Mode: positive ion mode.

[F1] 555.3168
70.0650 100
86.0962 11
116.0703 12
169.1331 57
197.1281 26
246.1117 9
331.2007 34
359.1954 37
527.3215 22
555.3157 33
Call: Main product ions: 359.1954 C20H27N2O4+, 169.1331 C9H17N2O+, 70.0650 C4H8N+. Ion C30H43N4O6+, likely [M+H]+ of C30H42N4O6; structure open. (p = 1.00). tR 6.1 min.

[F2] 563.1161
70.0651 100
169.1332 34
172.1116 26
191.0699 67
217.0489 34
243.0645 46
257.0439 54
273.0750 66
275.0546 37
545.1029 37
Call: Formula C22H24BrFN8O4 ([M+H]+), rings plus double bonds: 14. No structure assigned. tR 6.1 min.

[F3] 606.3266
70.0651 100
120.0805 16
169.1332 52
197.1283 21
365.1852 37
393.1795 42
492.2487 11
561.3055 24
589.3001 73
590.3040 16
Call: Main product ions: 589.3001 C33H41N4O6+, 70.0651 C4H8N+. Ion C33H44N5O6+, likely [M+NH4]+ of C33H40N4O6; structure open. Likely class: Peptidomimetics. (p = 0.97). tR 6.2 min.
Possible structures for C33H40N4O6 [M+NH4]+ (probability): CC(C)C1NC(=O)C2CCCN2C(=O)C(Cc2ccccc2)NC(=O)C(Cc2ccccc2)OC(=O)C2CCCN2C1=O (in silico) (0.22); not listed (0.78)

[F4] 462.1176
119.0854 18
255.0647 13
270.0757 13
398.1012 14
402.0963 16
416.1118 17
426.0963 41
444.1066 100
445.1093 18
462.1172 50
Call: Fragment formulas: 444.1066 C25H18NO7+, 426.0963 C25H16NO6+, 416.1118 C24H18NO6+, 119.0854 C9H11+. Ion C25H20NO8+, likely [M+H]+ of C25H19NO8; structure open. (p = 0.98). tR 5.9 min.

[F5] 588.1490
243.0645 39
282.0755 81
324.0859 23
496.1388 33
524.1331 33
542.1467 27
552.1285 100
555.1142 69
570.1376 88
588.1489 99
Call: Ion C31H26NO11+, likely [M+H]+ of C31H25NO11; structure open. (p = 0.95). tR 6.0 min.

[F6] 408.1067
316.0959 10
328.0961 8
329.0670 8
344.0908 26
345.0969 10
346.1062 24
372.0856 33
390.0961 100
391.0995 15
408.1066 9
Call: Main product ions: 390.0961 C22H16NO6+, 372.0856 C22H14NO5+, 346.1062 C21H16NO4+, 344.0908 C21H14NO4+, 328.0961 C21H14NO3+, 316.0959 C20H14NO3+. Ion C22H18NO7+, likely [M+H]+ of C22H17NO7; structure open. (p = 0.98). tR 6.1 min.

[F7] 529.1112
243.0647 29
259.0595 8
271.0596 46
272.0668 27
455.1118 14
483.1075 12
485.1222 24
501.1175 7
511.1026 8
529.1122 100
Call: Fragment formulas: 511.1026 C29H19O9+, 485.1222 C28H21O8+, 483.1075 C28H19O8+, 455.1118 C27H19O7+, 271.0596 C15H11O5+, 243.0647 C14H11O4+. Ion formula C29H21O10+; adduct and structure open. (p = 1.00). tR 5.8 min.

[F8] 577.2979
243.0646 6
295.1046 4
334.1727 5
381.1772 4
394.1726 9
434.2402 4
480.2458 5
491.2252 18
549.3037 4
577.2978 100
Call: Fragment formulas: 549.3037 C29H42N4NaO5+, 491.2252 C25H32N4NaO5+, 480.2458 C25H35N3NaO5+, 394.1726 C20H25N3NaO4+, 334.1727 C15H25N3NaO4+, 295.1046 C15H16N2NaO3+. Ion C30H42N4NaO6+, likely [M+Na]+ of C30H42N4O6; structure open. (p = 0.95). tR 6.1 min.
Possible structures for C30H42N4O6 [M+Na]+ (probability): CC(C)CC1OC(=O)C2CCCN2C(=O)C(C(C)C)NC(=O)C2CCCN2C(=O)C(Cc2ccccc2)NC1=O (in silico) (0.12); CCC(C)C1NC(=O)C(Cc2ccccc2)OC(=O)C2CCCN2C(=O)C(C(C)C)NC(=O)C2CCCN2C1=O (in silico) (0.05); not listed (0.83)

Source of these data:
Sample origin: Alternaria
Acquired on: Q Exactive
Sample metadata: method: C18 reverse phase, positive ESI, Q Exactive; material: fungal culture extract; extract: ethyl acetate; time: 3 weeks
Study: Chemical and Genetic Fungal Diversity
Tags: LCMS, ALTERNARIA
